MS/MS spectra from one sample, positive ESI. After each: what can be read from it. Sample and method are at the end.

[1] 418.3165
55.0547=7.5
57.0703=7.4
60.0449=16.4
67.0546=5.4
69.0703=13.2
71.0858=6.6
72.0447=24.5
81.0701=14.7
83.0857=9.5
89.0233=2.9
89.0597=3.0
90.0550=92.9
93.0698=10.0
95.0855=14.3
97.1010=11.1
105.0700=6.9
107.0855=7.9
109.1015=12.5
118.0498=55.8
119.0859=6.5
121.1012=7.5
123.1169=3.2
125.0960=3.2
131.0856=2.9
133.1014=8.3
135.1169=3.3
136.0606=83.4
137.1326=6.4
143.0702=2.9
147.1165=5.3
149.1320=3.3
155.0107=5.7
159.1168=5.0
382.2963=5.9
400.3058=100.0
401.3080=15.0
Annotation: C22H44NO6+; most likely C22H43NO6 as [M+H]+. No structure assigned. RT 6.4 min.
Annotated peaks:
  400.3058 C22H42NO5+
  382.2963 C22H40NO4+
  159.1168 C12H15+
  147.1165 C11H15+
  137.1326 C10H17+
  136.0606 C4H10NO4+
  119.0859 C9H11+
  118.0498 C4H8NO3+
  109.1015 C8H13+
  107.0855 C8H11+
  105.0700 C8H9+
  97.1010 C7H13+
  95.0855 C7H11+
  93.0698 C7H9+
  90.0550 C3H8NO2+
  83.0857 C6H11+
  81.0701 C6H9+
  72.0447 C3H6NO+
  71.0858 C5H11+
  69.0703 C5H9+
  67.0546 C5H7+
  60.0449 C2H6NO+
  57.0703 C4H9+
  55.0547 C4H7+

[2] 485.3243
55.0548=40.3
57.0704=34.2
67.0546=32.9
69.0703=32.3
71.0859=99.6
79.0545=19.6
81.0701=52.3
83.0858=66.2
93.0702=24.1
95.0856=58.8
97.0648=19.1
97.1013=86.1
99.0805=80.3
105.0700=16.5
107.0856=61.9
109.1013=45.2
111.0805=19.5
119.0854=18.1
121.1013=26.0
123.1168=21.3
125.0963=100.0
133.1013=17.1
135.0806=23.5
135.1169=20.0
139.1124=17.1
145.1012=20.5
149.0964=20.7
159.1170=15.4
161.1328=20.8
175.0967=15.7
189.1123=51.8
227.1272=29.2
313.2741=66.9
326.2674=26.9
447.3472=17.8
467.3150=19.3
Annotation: Composition C30H45O5+; not identified further. RT 6.4 min.
Annotated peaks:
  467.3150 C30H43O4+
  313.2741 C19H37O3+
  227.1272 C12H19O4+
  189.1123 C9H17O4+
  175.0967 C8H15O4+
  161.1328 C12H17+
  159.1170 C12H15+
  149.0964 C10H13O+
  145.1012 C11H13+
  139.1124 C9H15O+
  135.1169 C10H15+
  135.0806 C9H11O+
  123.1168 C9H15+
  119.0854 C9H11+
  111.0805 C7H11O+
  109.1013 C8H13+
  107.0856 C8H11+
  105.0700 C8H9+
  99.0805 C6H11O+
  97.1013 C7H13+
  97.0648 C6H9O+
  95.0856 C7H11+
  93.0702 C7H9+
  83.0858 C6H11+
  81.0701 C6H9+
  79.0545 C6H7+
  71.0859 C5H11+
  69.0703 C5H9+
  67.0546 C5H7+
  57.0704 C4H9+
  55.0548 C4H7+

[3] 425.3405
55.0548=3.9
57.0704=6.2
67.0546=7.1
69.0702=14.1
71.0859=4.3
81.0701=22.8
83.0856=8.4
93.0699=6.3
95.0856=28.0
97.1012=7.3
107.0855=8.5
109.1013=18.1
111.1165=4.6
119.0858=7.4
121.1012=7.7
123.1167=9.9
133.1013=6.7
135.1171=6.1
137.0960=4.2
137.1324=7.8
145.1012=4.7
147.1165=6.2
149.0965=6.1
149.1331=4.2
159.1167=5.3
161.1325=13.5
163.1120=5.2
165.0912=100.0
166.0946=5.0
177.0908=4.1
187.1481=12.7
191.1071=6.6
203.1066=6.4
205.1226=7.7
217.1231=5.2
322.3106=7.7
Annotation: Composition C29H45O2+; not identified further. Class: Prenol lipids. RT 6.4 min.
Annotated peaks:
  217.1231 C14H17O2+
  205.1226 C13H17O2+
  203.1066 C13H15O2+
  191.1071 C12H15O2+
  187.1481 C14H19+
  177.0908 C11H13O2+
  165.0912 C10H13O2+
  163.1120 C11H15O+
  161.1325 C12H17+
  159.1167 C12H15+
  149.1331 C11H17+
  149.0965 C10H13O+
  147.1165 C11H15+
  145.1012 C11H13+
  137.1324 C10H17+
  137.0960 C9H13O+
  135.1171 C10H15+
  123.1167 C9H15+
  119.0858 C9H11+
  111.1165 C8H15+
  109.1013 C8H13+
  107.0855 C8H11+
  97.1012 C7H13+
  95.0856 C7H11+
  93.0699 C7H9+
  83.0856 C6H11+
  81.0701 C6H9+
  71.0859 C5H11+
  69.0702 C5H9+
  67.0546 C5H7+
  57.0704 C4H9+

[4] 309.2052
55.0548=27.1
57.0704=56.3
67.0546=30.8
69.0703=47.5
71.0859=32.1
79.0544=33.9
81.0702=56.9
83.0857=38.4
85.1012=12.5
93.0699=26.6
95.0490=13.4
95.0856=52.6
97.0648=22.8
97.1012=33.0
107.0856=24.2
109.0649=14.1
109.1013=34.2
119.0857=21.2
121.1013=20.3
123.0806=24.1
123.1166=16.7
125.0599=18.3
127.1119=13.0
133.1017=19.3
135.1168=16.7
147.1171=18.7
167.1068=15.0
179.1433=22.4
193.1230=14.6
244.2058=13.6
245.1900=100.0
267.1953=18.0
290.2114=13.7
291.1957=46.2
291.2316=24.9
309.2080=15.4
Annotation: Level 3: related to FA 18:3;O, with +O -H2 (+13.9793 Da). Formula C18H28O4, [M+H]+. Treat the relationship as a lead only. RT 6.4 min.
Annotated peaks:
  309.2080 C18H29O4+ precursor
  291.1957 C18H27O3+
  193.1230 C12H17O2+
  179.1433 C12H19O+
  167.1068 C10H15O2+
  147.1171 C11H15+
  135.1168 C10H15+
  123.1166 C9H15+
  123.0806 C8H11O+
  119.0857 C9H11+
  109.1013 C8H13+
  109.0649 C7H9O+
  107.0856 C8H11+
  97.1012 C7H13+
  97.0648 C6H9O+
  95.0856 C7H11+
  95.0490 C6H7O+
  93.0699 C7H9+
  85.1012 C6H13+
  83.0857 C6H11+
  81.0702 C6H9+
  79.0544 C6H7+
  71.0859 C5H11+
  69.0703 C5H9+
  67.0546 C5H7+
  57.0704 C4H9+
  55.0548 C4H7+

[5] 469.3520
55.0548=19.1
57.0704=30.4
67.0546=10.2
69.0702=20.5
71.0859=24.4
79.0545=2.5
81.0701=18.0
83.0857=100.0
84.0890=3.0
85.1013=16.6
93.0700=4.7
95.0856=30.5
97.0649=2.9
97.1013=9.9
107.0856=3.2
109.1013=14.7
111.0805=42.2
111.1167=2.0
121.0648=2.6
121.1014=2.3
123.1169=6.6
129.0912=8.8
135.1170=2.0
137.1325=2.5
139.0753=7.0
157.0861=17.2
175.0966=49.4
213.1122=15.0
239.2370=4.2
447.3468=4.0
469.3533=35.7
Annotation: Best ion formula, uncertain: C27H49O6+. RT 6.5 min.
Annotated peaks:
  469.3533 C27H49O6+ precursor
  239.2370 C16H31O+
  213.1122 C11H17O4+
  175.0966 C8H15O4+
  157.0861 C8H13O3+
  139.0753 C8H11O2+
  129.0912 C7H13O2+
  123.1169 C9H15+
  111.0805 C7H11O+
  109.1013 C8H13+
  97.1013 C7H13+
  95.0856 C7H11+
  93.0700 C7H9+
  85.1013 C6H13+
  83.0857 C6H11+
  81.0701 C6H9+
  71.0859 C5H11+
  69.0702 C5H9+
  67.0546 C5H7+
  57.0704 C4H9+
  55.0548 C4H7+

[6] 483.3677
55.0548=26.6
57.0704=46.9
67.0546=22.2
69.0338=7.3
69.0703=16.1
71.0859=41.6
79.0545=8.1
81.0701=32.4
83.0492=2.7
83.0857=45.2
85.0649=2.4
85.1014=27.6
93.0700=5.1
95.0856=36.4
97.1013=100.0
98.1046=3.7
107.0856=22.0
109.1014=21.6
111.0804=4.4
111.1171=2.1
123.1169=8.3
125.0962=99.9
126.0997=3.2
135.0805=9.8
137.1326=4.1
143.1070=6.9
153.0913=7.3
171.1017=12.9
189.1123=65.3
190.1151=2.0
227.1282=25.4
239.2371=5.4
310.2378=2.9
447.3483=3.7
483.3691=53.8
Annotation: Level 4: C28H50O6 | [M+H]+. RT 6.7 min.
Annotated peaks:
  483.3691 C28H51O6+ precursor
  239.2371 C16H31O+
  227.1282 C12H19O4+
  189.1123 C9H17O4+
  171.1017 C9H15O3+
  153.0913 C9H13O2+
  143.1070 C8H15O2+
  137.1326 C10H17+
  135.0805 C9H11O+
  123.1169 C9H15+
  111.0804 C7H11O+
  109.1014 C8H13+
  107.0856 C8H11+
  97.1013 C7H13+
  95.0856 C7H11+
  93.0700 C7H9+
  85.1014 C6H13+
  83.0857 C6H11+
  81.0701 C6H9+
  79.0545 C6H7+
  71.0859 C5H11+
  69.0703 C5H9+
  69.0338 C4H5O+
  67.0546 C5H7+
  57.0704 C4H9+
  55.0548 C4H7+

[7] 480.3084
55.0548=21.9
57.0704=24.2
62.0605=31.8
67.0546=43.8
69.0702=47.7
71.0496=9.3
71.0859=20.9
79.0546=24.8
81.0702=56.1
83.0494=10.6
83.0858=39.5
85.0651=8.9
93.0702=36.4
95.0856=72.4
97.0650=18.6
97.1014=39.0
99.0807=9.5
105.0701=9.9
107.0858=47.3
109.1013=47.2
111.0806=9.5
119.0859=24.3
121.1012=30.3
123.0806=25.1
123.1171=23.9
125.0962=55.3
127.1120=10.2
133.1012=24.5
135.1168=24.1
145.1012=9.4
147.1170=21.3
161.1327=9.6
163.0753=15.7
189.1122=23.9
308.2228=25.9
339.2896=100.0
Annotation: LPE 18:1, C23H46NO7P, [M+H]+; lysophosphatidylethanolamine by its class-specific fragments. RT 6.4 min.
Annotated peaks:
  339.2896 C21H39O3+
  189.1122 C9H17O4+
  163.0753 C10H11O2+
  161.1327 C12H17+
  147.1170 C11H15+
  145.1012 C11H13+
  135.1168 C10H15+
  127.1120 C8H15O+
  123.1171 C9H15+
  123.0806 C8H11O+
  119.0859 C9H11+
  111.0806 C7H11O+
  109.1013 C8H13+
  107.0858 C8H11+
  105.0701 C8H9+
  99.0807 C6H11O+
  97.1014 C7H13+
  97.0650 C6H9O+
  95.0856 C7H11+
  93.0702 C7H9+
  85.0651 C5H9O+
  83.0858 C6H11+
  83.0494 C5H7O+
  81.0702 C6H9+
  79.0546 C6H7+
  71.0859 C5H11+
  71.0496 C4H7O+
  69.0702 C5H9+
  67.0546 C5H7+
  62.0605 C2H8NO+
  57.0704 C4H9+
  55.0548 C4H7+

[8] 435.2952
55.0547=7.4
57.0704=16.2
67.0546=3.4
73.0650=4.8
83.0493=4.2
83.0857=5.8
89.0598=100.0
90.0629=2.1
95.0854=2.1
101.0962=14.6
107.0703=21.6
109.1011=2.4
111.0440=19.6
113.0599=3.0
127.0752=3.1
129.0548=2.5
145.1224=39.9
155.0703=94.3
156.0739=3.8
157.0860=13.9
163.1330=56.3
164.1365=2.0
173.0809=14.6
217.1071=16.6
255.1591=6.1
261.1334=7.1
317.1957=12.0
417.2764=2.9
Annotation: Level 2: Bis[2-(2-butoxyethoxy)ethyl] hexandioate | C22H42O8 | [M+H]+ | CCCCOCCOCCOC(=O)CCCCC(=O)OCCOCCOCCCC. RT 6.4 min.
Annotated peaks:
  317.1957 C16H29O6+ (*CCOC(=O)CCCCC(=O)OCCOCCOCCCC)
  261.1334 C12H21O6+
  217.1071 C10H17O5+
  173.0809 C8H13O4+
  163.1330 C8H19O3+ (*OCCOCCOCCCC)
  157.0860 C8H13O3+
  155.0703 C8H11O3+
  145.1224 C8H17O2+ (*CCOCCOCCCC)
  129.0548 C6H9O3+
  127.0752 C7H11O2+
  113.0599 C6H9O2+
  111.0440 C6H7O2+
  107.0703 C4H11O3+
  101.0962 C6H13O+ (*CCOCCCC)
  89.0598 C4H9O2+
  83.0857 C6H11+
  83.0493 C5H7O+
  73.0650 C4H9O+ (*OCCCC)
  67.0546 C5H7+
  57.0704 C4H9+ (*CCCC)
  55.0547 C4H7+

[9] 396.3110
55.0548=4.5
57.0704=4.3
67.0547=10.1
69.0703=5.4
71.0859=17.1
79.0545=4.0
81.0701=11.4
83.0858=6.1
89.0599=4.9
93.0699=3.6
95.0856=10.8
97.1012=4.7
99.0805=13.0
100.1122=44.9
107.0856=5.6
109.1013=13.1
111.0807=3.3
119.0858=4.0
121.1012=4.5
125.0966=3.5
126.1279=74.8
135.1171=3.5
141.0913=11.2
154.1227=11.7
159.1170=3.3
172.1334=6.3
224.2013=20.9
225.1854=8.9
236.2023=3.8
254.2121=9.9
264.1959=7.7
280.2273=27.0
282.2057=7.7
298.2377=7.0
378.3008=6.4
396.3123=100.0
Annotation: Composition C23H42NO4+; not identified further. RT 6.7 min.
Annotated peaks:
  396.3123 C23H42NO4+ precursor
  378.3008 C23H40NO3+
  298.2377 C17H32NO3+
  282.2057 C16H28NO3+
  280.2273 C17H30NO2+
  264.1959 C16H26NO2+
  254.2121 C15H28NO2+
  225.1854 C14H25O2+
  224.2013 C14H26NO+
  172.1334 C9H18NO2+
  159.1170 C12H15+
  154.1227 C9H16NO+
  141.0913 C8H13O2+
  135.1171 C10H15+
  126.1279 C8H16N+
  119.0858 C9H11+
  111.0807 C7H11O+
  109.1013 C8H13+
  107.0856 C8H11+
  100.1122 C6H14N+
  99.0805 C6H11O+
  97.1012 C7H13+
  95.0856 C7H11+
  93.0699 C7H9+
  83.0858 C6H11+
  81.0701 C6H9+
  79.0545 C6H7+
  71.0859 C5H11+
  69.0703 C5H9+
  67.0547 C5H7+
  57.0704 C4H9+
  55.0548 C4H7+

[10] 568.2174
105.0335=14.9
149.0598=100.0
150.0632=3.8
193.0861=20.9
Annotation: C30H34NO10+; most likely C30H30O10 as [M+NH4]+. No structure assigned. RT 6.5 min.
Candidates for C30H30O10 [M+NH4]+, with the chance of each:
  O=C(OCCOCCOC(=O)c1ccccc1C(=O)OCCOCCOC(=O)c1ccccc1)c1ccccc1 (in silico) 19%
  not listed 81%
Annotated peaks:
  193.0861 C11H13O3+
  149.0598 C9H9O2+
  105.0335 C7H5O+

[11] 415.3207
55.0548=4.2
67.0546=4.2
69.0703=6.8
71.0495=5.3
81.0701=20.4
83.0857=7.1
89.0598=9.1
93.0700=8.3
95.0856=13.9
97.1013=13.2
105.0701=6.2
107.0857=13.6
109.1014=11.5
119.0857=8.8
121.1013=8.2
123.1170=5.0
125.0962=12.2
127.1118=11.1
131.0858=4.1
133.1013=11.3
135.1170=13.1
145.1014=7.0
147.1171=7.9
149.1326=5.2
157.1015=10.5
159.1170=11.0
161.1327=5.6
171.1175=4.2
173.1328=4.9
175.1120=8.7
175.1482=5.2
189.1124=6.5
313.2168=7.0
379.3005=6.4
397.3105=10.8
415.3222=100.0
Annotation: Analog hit: cholestan-6-oxo-3,5-diol (LMST01010126) | CC(C)CCCC(C)C1CCC2C3CC(=O)C4(O)CC(O)CCC4(C)C3CCC12C | [M+H-H2O]+ | delta +13.9793 | +O -H2. Ion formula C27H43O3+. Likely change: CH2 oxidized to a carbonyl. Treat the relationship as a lead only. RT 6.7 min.
Annotated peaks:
  415.3222 C27H43O3+ precursor
  397.3105 C27H41O2+
  379.3005 C27H39O+
  175.1120 C12H15O+
  173.1328 C13H17+
  171.1175 C13H15+
  161.1327 C12H17+
  159.1170 C12H15+
  157.1015 C12H13+
  149.1326 C11H17+
  147.1171 C11H15+
  145.1014 C11H13+
  135.1170 C10H15+
  131.0858 C10H11+
  123.1170 C9H15+
  119.0857 C9H11+
  109.1014 C8H13+
  107.0857 C8H11+
  105.0701 C8H9+
  97.1013 C7H13+
  95.0856 C7H11+
  93.0700 C7H9+
  83.0857 C6H11+
  81.0701 C6H9+
  71.0495 C4H7O+
  69.0703 C5H9+
  67.0546 C5H7+
  55.0548 C4H7+

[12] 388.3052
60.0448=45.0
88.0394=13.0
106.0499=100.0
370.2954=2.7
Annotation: C21H42NO5+; most likely C21H41NO5 as [M+H]+. No structure assigned. Class: Carboxylic acids and derivatives. RT 6.5 min.
Candidates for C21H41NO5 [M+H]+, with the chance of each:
  CCCCCCC(O)CCCCCCCCCCC(=O)NC(CO)C(=O)O (in silico) 15%
  CCCCCCCCCCCCCCCC(O)CC(=O)NC(CO)C(=O)O (in silico) 5%
  Mycestericin F, CCCCCCC(=O)CCCCCCCCCCC(O)C(N)(CO)C(=O)O 3%
  not listed 77%
Annotated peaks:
  106.0499 C3H8NO3+
  88.0394 C3H6NO2+
  60.0448 C2H6NO+

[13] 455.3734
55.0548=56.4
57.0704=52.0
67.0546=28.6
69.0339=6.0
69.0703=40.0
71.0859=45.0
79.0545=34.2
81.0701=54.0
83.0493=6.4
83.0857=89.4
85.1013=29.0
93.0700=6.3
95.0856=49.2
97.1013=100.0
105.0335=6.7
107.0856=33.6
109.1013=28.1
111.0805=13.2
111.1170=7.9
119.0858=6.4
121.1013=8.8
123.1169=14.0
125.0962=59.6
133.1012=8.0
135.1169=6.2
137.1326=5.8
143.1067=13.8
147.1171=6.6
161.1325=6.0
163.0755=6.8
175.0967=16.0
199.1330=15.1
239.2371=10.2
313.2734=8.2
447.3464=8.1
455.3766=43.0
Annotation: Best ion formula, uncertain: C27H51O5+. RT 6.6 min.
Annotated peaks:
  455.3766 C27H51O5+ precursor
  313.2734 C19H37O3+
  239.2371 C16H31O+
  199.1330 C11H19O3+
  175.0967 C8H15O4+
  163.0755 C10H11O2+
  161.1325 C12H17+
  147.1171 C11H15+
  143.1067 C8H15O2+
  137.1326 C10H17+
  135.1169 C10H15+
  123.1169 C9H15+
  119.0858 C9H11+
  111.1170 C8H15+
  111.0805 C7H11O+
  109.1013 C8H13+
  107.0856 C8H11+
  105.0335 C7H5O+
  97.1013 C7H13+
  95.0856 C7H11+
  93.0700 C7H9+
  85.1013 C6H13+
  83.0857 C6H11+
  83.0493 C5H7O+
  81.0701 C6H9+
  79.0545 C6H7+
  71.0859 C5H11+
  69.0703 C5H9+
  69.0339 C4H5O+
  67.0546 C5H7+
  57.0704 C4H9+
  55.0548 C4H7+

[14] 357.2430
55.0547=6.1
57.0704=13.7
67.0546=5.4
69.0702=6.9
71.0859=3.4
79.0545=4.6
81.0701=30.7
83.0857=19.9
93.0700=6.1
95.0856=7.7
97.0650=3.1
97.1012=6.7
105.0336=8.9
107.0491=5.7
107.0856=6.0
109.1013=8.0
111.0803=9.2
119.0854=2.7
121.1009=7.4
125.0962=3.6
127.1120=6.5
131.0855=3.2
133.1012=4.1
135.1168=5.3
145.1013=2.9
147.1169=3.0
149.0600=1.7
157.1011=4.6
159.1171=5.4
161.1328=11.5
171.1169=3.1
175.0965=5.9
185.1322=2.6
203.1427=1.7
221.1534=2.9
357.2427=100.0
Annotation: Best ion formula, uncertain: C23H33O3+. RT 6.4 min.
Annotated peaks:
  357.2427 C23H33O3+ precursor
  221.1534 C14H21O2+
  203.1427 C14H19O+
  185.1322 C14H17+
  171.1169 C13H15+
  161.1328 C12H17+
  159.1171 C12H15+
  157.1011 C12H13+
  149.0600 C9H9O2+
  147.1169 C11H15+
  145.1013 C11H13+
  135.1168 C10H15+
  131.0855 C10H11+
  127.1120 C8H15O+
  119.0854 C9H11+
  111.0803 C7H11O+
  109.1013 C8H13+
  107.0856 C8H11+
  107.0491 C7H7O+
  105.0336 C7H5O+
  97.1012 C7H13+
  97.0650 C6H9O+
  95.0856 C7H11+
  93.0700 C7H9+
  83.0857 C6H11+
  81.0701 C6H9+
  79.0545 C6H7+
  71.0859 C5H11+
  69.0702 C5H9+
  67.0546 C5H7+
  57.0704 C4H9+
  55.0547 C4H7+

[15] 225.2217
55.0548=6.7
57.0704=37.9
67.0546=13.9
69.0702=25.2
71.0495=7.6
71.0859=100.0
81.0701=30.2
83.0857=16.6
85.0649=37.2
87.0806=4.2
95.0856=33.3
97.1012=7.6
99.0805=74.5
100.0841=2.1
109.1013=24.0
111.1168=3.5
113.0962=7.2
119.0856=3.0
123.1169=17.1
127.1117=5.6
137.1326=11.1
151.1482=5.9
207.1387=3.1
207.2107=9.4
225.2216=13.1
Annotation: Composition C15H29O+; not identified further. RT 6.4 min.
Annotated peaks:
  225.2216 C15H29O+ precursor
  207.2107 C15H27+
  151.1482 C11H19+
  137.1326 C10H17+
  127.1117 C8H15O+
  123.1169 C9H15+
  113.0962 C7H13O+
  109.1013 C8H13+
  99.0805 C6H11O+
  97.1012 C7H13+
  95.0856 C7H11+
  87.0806 C5H11O+
  85.0649 C5H9O+
  83.0857 C6H11+
  81.0701 C6H9+
  71.0859 C5H11+
  71.0495 C4H7O+
  69.0702 C5H9+
  67.0546 C5H7+
  57.0704 C4H9+
  55.0548 C4H7+

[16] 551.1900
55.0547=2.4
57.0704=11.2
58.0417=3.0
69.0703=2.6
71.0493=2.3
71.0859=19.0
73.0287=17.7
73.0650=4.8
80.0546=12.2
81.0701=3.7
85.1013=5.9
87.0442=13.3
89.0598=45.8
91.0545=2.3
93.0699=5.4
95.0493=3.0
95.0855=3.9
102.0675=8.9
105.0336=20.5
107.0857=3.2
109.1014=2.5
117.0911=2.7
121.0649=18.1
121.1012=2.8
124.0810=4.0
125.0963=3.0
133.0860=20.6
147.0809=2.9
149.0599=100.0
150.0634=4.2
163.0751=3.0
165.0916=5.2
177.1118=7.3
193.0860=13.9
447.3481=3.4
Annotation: Composition C30H31O10+; not identified further. This ion alone may not settle the call. RT 6.5 min.
Annotated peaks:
  193.0860 C11H13O3+
  177.1118 C8H17O4+
  165.0916 C10H13O2+
  149.0599 C9H9O2+
  121.0649 C8H9O+
  105.0336 C7H5O+
  93.0699 C7H9+
  89.0598 C4H9O2+
  87.0442 C4H7O2+
  85.1013 C6H13+
  73.0650 C4H9O+
  73.0287 C3H5O2+
  71.0859 C5H11+
  57.0704 C4H9+

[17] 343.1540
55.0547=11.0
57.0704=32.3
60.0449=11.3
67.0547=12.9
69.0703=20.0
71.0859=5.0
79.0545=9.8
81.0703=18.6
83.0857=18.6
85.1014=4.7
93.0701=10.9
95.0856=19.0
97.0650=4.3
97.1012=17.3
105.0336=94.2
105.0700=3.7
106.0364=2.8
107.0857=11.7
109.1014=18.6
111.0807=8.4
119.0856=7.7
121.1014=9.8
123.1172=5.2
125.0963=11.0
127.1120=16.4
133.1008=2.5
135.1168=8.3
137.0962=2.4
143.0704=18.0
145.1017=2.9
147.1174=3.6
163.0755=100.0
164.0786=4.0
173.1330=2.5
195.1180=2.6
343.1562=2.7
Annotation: Composition C20H23O5+; not identified further. RT 6.4 min.
Annotated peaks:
  343.1562 C20H23O5+ precursor
  163.0755 C10H11O2+
  143.0704 C7H11O3+
  135.1168 C10H15+
  127.1120 C8H15O+
  123.1172 C9H15+
  119.0856 C9H11+
  111.0807 C7H11O+
  109.1014 C8H13+
  107.0857 C8H11+
  105.0336 C7H5O+
  97.1012 C7H13+
  97.0650 C6H9O+
  95.0856 C7H11+
  93.0701 C7H9+
  85.1014 C6H13+
  83.0857 C6H11+
  81.0703 C6H9+
  79.0545 C6H7+
  71.0859 C5H11+
  69.0703 C5H9+
  67.0547 C5H7+
  57.0704 C4H9+
  55.0547 C4H7+

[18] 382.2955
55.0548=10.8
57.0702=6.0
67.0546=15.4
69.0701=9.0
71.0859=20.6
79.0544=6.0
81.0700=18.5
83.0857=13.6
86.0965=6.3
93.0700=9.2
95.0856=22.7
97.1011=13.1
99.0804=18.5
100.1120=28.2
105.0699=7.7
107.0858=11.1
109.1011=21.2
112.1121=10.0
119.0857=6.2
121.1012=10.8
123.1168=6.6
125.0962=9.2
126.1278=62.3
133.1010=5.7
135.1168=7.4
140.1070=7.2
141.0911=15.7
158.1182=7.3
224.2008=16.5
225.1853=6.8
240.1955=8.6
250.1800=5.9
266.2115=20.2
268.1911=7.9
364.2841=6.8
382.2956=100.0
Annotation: Composition C22H40NO4+; not identified further. RT 6.4 min.
Annotated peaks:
  382.2956 C22H40NO4+ precursor
  364.2841 C22H38NO3+
  268.1911 C15H26NO3+
  266.2115 C16H28NO2+
  250.1800 C15H24NO2+
  240.1955 C14H26NO2+
  225.1853 C14H25O2+
  224.2008 C14H26NO+
  158.1182 C8H16NO2+
  141.0911 C8H13O2+
  140.1070 C8H14NO+
  135.1168 C10H15+
  126.1278 C8H16N+
  123.1168 C9H15+
  119.0857 C9H11+
  112.1121 C7H14N+
  109.1011 C8H13+
  107.0858 C8H11+
  105.0699 C8H9+
  100.1120 C6H14N+
  99.0804 C6H11O+
  97.1011 C7H13+
  95.0856 C7H11+
  93.0700 C7H9+
  86.0965 C5H12N+
  83.0857 C6H11+
  81.0700 C6H9+
  79.0544 C6H7+
  71.0859 C5H11+
  69.0701 C5H9+
  67.0546 C5H7+
  57.0702 C4H9+
  55.0548 C4H7+

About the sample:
Organism or sample type: Homo sapiens
Mass spectrometer: Q Exactive
Extract: 90% methanol
Swab type: S3
Material: feces
Method: C18 RP-UHPLC Q Exactive positive
Project: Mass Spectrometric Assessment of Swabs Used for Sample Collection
